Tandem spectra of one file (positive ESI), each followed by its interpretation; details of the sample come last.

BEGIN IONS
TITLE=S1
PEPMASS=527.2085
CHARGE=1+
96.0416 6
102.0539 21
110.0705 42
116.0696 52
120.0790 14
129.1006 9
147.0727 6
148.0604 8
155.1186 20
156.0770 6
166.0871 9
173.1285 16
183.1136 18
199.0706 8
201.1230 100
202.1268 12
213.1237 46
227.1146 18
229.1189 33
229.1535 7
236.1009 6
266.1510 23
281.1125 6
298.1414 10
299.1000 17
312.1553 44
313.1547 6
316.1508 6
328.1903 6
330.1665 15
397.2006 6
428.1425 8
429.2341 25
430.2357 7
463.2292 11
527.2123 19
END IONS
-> Likely formula C19H35N4O11P ([M+H]+, ion C19H36N4O11P+). Retention 3.6 min.
Assigned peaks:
  527.2123 precursor
  429.2341 C19H33N4O7+ loss of H3PO4
  428.1425 C14H27N3O10P+ loss of C5H9NO
  229.1535 C11H21N2O3+
  173.1285 C8H17N2O2+
  166.0871 C9H12NO2+
  155.1186 C8H15N2O+
  148.0604 C5H10NO4+
  120.0790 C8H10N+
  116.0696 C5H10NO2+
  102.0539 C4H8NO2+

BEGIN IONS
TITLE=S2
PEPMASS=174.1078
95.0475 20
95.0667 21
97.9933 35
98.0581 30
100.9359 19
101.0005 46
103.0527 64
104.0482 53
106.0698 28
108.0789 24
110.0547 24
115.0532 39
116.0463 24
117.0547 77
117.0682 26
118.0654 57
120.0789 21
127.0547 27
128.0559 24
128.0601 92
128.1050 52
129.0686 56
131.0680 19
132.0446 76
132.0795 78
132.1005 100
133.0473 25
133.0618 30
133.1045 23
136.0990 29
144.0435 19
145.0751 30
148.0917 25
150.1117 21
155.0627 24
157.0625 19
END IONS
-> Unassigned. Retention 4.1 min.

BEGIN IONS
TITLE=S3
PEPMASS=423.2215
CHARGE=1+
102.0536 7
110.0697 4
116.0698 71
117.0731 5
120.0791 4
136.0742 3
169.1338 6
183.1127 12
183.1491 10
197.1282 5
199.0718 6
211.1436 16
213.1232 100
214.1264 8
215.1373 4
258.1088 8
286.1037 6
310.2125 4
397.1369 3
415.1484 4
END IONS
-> Likely formula C20H30N4O6 ([M+H]+, ion C20H31N4O6+). Retention 4.5 min.
Assigned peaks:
  310.2125 C16H28N3O3+
  286.1037 C11H16N3O6+
  215.1373 C10H19N2O3+
  213.1232 C10H17N2O3+
  211.1436 C11H19N2O2+
  197.1282 C10H17N2O2+
  183.1491 C10H19N2O+
  183.1127 C9H15N2O2+
  169.1338 C9H17N2O+
  116.0698 C5H10NO2+
  102.0536 C4H8NO2+

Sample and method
Organism: Photorhabdus or Xenorhabdus
Acquired on: impact
Preparation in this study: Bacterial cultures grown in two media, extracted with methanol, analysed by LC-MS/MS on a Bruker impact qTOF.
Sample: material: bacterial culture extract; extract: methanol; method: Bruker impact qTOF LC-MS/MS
Project: PhotoXeno Thai screen
Accession: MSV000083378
